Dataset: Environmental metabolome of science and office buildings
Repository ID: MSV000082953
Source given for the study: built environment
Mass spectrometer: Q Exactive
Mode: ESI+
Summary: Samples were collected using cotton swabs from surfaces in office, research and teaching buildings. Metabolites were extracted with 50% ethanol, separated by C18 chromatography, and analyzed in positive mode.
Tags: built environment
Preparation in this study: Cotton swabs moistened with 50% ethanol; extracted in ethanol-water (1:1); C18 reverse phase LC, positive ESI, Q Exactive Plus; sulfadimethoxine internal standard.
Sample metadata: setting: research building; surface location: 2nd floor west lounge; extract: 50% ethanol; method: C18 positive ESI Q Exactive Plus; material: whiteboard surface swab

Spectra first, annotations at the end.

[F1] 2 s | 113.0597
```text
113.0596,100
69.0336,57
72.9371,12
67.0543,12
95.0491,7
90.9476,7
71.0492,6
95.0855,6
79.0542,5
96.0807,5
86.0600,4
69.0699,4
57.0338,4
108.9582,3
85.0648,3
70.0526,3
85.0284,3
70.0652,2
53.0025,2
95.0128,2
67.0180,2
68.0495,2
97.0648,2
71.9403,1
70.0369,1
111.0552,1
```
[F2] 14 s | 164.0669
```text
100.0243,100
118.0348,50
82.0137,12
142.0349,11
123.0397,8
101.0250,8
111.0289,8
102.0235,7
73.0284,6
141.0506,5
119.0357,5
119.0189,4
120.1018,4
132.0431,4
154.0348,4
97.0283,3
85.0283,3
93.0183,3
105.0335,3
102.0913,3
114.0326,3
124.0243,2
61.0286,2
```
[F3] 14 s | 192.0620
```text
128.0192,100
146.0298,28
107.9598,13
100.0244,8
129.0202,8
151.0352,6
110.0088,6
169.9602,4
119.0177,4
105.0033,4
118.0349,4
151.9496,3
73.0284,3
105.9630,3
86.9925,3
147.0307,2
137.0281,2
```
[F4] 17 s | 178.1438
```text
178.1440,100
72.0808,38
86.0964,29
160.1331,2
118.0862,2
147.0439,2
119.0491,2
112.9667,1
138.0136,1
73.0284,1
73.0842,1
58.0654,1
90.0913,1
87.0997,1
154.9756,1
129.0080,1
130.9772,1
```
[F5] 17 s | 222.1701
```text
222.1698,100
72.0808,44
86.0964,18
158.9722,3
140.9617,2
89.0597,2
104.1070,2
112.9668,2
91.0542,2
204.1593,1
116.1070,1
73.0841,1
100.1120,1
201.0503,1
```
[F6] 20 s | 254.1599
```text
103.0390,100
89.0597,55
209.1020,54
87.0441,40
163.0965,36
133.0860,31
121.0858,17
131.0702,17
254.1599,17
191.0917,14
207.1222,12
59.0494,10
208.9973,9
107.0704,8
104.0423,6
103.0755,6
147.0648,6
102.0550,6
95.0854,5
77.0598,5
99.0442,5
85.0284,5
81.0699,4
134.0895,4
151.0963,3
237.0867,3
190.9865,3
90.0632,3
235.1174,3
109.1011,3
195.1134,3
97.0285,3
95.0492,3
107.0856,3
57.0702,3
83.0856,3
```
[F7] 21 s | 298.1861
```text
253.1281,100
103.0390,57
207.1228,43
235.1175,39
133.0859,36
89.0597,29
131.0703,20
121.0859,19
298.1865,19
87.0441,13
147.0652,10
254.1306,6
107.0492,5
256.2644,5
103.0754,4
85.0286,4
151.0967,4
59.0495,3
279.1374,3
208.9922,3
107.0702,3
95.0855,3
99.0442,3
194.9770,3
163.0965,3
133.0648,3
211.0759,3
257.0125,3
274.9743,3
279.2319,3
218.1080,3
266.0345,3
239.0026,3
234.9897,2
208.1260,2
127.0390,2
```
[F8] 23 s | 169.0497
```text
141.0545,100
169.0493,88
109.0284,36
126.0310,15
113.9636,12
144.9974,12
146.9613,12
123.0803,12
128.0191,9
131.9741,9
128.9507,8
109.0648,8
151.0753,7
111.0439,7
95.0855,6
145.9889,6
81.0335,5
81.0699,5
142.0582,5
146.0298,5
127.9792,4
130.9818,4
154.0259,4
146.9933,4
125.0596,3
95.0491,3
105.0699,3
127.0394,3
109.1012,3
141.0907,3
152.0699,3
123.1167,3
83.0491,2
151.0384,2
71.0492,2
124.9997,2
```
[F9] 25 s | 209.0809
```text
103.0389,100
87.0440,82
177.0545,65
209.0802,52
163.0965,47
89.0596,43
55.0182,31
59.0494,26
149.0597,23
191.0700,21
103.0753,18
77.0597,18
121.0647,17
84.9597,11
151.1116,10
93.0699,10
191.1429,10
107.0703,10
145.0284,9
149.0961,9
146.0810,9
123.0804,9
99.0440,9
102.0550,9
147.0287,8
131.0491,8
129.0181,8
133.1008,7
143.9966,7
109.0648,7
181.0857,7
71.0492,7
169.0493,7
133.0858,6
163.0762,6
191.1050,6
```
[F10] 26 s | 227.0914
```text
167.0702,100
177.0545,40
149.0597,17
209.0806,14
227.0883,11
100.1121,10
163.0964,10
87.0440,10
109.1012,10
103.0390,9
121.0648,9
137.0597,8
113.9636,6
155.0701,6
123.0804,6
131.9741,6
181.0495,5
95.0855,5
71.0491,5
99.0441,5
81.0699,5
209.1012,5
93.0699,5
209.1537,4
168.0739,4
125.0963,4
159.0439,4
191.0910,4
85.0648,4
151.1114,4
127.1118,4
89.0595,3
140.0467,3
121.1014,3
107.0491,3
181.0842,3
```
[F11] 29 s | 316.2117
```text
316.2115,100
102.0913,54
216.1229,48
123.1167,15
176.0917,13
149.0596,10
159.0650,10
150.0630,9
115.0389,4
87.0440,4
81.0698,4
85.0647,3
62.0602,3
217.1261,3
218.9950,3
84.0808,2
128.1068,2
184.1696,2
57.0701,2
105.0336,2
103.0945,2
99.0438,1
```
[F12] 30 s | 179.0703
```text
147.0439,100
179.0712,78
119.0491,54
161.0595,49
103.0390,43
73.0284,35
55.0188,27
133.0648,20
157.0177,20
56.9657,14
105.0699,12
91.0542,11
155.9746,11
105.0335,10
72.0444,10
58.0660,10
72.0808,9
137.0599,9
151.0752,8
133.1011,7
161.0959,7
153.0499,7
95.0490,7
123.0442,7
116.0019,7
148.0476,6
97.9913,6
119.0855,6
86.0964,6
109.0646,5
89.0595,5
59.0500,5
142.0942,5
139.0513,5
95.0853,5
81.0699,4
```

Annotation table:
F1 (113.0597): Ion formula C6H9O2+; adduct and structure open.
Assigned peaks: 113.0596 precursor | 95.0491 C6H7O+ loss of H2O | 85.0648 C5H9O+ loss of CO | 85.0284 C4H5O2+ loss of C2H4 | 71.0492 C4H7O+ loss of C2H2O | 69.0699 C5H9+ loss of CO2 | 69.0336 C4H5O+ loss of C2H4O | 67.0543 C5H7+ loss of CH2O2 | 57.0338 C3H5O+ loss of C3H4O
Structure candidates for C6H10O3 [M+H-H2O]+, most likely first: 14% (Hydroxyethyl)methacrylate, C=C(C)C(=O)OCCO | 86% not listed
F2 (164.0669): No annotation.
F3 (192.0620): Not annotated.
F4 (178.1438): C8H20NO3+; most likely C8H19NO3 as [M+H]+. No structure assigned.
Assigned peaks: 178.1440 precursor | 160.1331 C8H18NO2+ loss of H2O | 118.0862 C5H12NO2+ loss of C3H8O | 86.0964 C5H12N+ loss of C3H8O3 | 72.0808 C4H10N+
F5 (222.1701): Ion formula C10H24NO4+; adduct and structure open.
Assigned peaks: 222.1698 precursor | 104.1070 C5H14NO+ | 91.0542 C7H7+ | 89.0597 C4H9O2+ | 86.0964 C5H12N+ | 72.0808 C4H10N+
F6 (254.1599): C10H24NO6+; most likely C10H20O6 as [M+NH4]+. No structure assigned.
Assigned peaks: 254.1599 precursor | 209.1020 C8H17O6+ loss of C2H7N | 207.1222 C9H19O5+ loss of CH5NO | 191.0917 C8H15O5+ loss of C2H9NO | 163.0965 C7H15O4+ loss of C3H9NO2 | 133.0860 C6H13O3+ | 131.0702 C6H11O3+ | 121.0858 C5H13O3+ | 107.0704 C4H11O3+ | 103.0755 C5H11O2+ | 103.0390 C4H7O3+ | 99.0442 C5H7O2+ | 95.0854 C7H11+ | 89.0597 C4H9O2+ | 87.0441 C4H7O2+ | 85.0284 C4H5O2+ | 81.0699 C6H9+ | 77.0598 C3H9O2+ | 59.0494 C3H7O+
F7 (298.1861): C12H28NO7+; most likely C12H24O7 as [M+NH4]+. No structure assigned. Class: Carboxylic acids and derivatives.
Assigned peaks: 298.1865 precursor | 253.1281 C10H21O7+ loss of C2H7N | 235.1175 C10H19O6+ loss of C2H9NO | 207.1228 C9H19O5+ loss of C3H9NO2 | 147.0652 C6H11O4+ | 133.0859 C6H13O3+ | 131.0703 C6H11O3+ | 121.0859 C5H13O3+ | 107.0492 C7H7O+ | 103.0390 C4H7O3+ | 89.0597 C4H9O2+ | 87.0441 C4H7O2+
Structure candidates for C12H24O7 [M+NH4]+, most likely first: 48% CCOC(=O)COCCOCCOCCOCCO | 52% not listed
F8 (169.0497): C8H9O4+; most likely C8H8O4 as [M+H]+. No structure assigned.
Assigned peaks: 169.0493 precursor | 141.0545 C7H9O3+ loss of CO | 126.0310 C6H6O3+• | 111.0439 C6H7O2+ loss of C2H2O2 | 109.0284 C6H5O2+ loss of C2H4O2 | 81.0699 C6H9+ loss of C2O4 | 81.0335 C5H5O+ loss of C3H4O3
Structure candidates for C8H8O4 [M+H]+, most likely first: 9% 2,6-Dimethoxyquinone, COC1=CC(=O)C=C(OC)C1=O | 5% 2,5-dihydroxy-4-methoxybenzaldehyde, COc1cc(O)c(C=O)cc1O | 86% not listed
F9 (209.0809): Ion formula C11H13O4+; adduct and structure open.
Assigned peaks: 209.0802 precursor | 191.0700 C11H11O3+ loss of H2O | 181.0857 C10H13O3+ loss of CO | 177.0545 C10H9O3+ loss of CH4O | 169.0493 C8H9O4+ loss of C3H4 | 163.0762 C10H11O2+ loss of CH2O2 | 149.0597 C9H9O2+ loss of C2H4O2 | 145.0284 C9H5O2+ loss of C2H8O2 | 131.0491 C9H7O+ loss of C2H6O3 | 129.0181 C5H5O4+ loss of C6H8 | 123.0804 C8H11O+ loss of C3H2O3 | 121.0647 C8H9O+ loss of C3H4O3 | 109.0648 C7H9O+ | 103.0389 C4H7O3+ | 99.0440 C5H7O2+ | 93.0699 C7H9+ | 89.0596 C4H9O2+ | 87.0440 C4H7O2+ | 77.0597 C3H9O2+ | 71.0492 C4H7O+ | 59.0494 C3H7O+ | 55.0182 C3H3O+
F10 (227.0914): C11H15O5+; most likely C11H14O5 as [M+H]+. No structure assigned.
Assigned peaks: 209.0806 C11H13O4+ loss of H2O | 181.0495 C9H9O4+ loss of C2H6O | 177.0545 C10H9O3+ loss of CH6O2 | 167.0702 C9H11O3+ loss of C2H4O2 | 159.0439 C10H7O2+ loss of CH8O3 | 155.0701 C8H11O3+ loss of C3H4O2 | 149.0597 C9H9O2+ loss of C2H6O3 | 137.0597 C8H9O2+ loss of C3H6O3 | 125.0963 C8H13O+ | 123.0804 C8H11O+ | 121.0648 C8H9O+ | 109.1012 C8H13+ | 103.0390 C4H7O3+ | 99.0441 C5H7O2+ | 95.0855 C7H11+ | 93.0699 C7H9+ | 87.0440 C4H7O2+ | 81.0699 C6H9+ | 71.0491 C4H7O+
F11 (316.2117): C16H30NO5+; most likely C16H29NO5 as [M+H]+. No structure assigned.
Assigned peaks: 316.2115 precursor | 216.1229 C10H18NO4+ | 184.1696 C11H22NO+ | 176.0917 C7H14NO4+ | 159.0650 C7H11O4+ | 149.0596 C9H9O2+ | 128.1068 C7H14NO+ | 123.1167 C9H15+ | 115.0389 C5H7O3+ | 102.0913 C5H12NO+ | 87.0440 C4H7O2+ | 85.0647 C5H9O+ | 84.0808 C5H10N+ | 81.0698 C6H9+ | 62.0602 C2H8NO+
Structure candidates for C16H29NO5 [M+H]+, most likely first: 49% COC(=O)CCC(=O)OCCN1C(C)(C)CC(O)CC1(C)C | 6% C=C(CC(=O)OC)OOCCN1C(C)(C)CC(O)CC1(C)C | 3% COC(=O)CCC(=O)OCCN1C(C)(C)CCC(O)C1(C)C | 42% not listed
F12 (179.0703): C10H11O3+; most likely C10H10O3 as [M+H]+. No structure assigned.
Assigned peaks: 179.0712 precursor | 161.0595 C10H9O2+ loss of H2O | 151.0752 C9H11O2+ loss of CO | 147.0439 C9H7O2+ loss of CH4O | 137.0599 C8H9O2+ loss of C2H2O | 133.0648 C9H9O+ loss of CH2O2 | 123.0442 C7H7O2+ loss of C3H4O | 119.0491 C8H7O+ loss of C2H4O2 | 109.0646 C7H9O+ loss of C3H2O2 | 105.0699 C8H9+ loss of C2H2O3 | 105.0335 C7H5O+ loss of C3H6O2 | 103.0390 C4H7O3+ loss of C6H4 | 95.0853 C7H11+ loss of C3O3 | 95.0490 C6H7O+ loss of C4H4O2 | 91.0542 C7H7+ loss of C3H4O3 | 81.0699 C6H9+ loss of C4H2O3 | 73.0284 C3H5O2+ | 59.0500 C3H7O+ | 55.0188 C3H3O+
Structure candidates for C10H10O3 [M+H]+, most likely first: 14% 3-(3-hydroxy-4-methoxyphenyl)prop-2-enal, COc1ccc(C=CC=O)cc1O | 11% Methyl 4-hydroxycinnamate, COC(=O)C=Cc1ccc(O)cc1 | 9% Coniferyl aldehyde, COc1cc(C=CC=O)ccc1O | 66% not listed
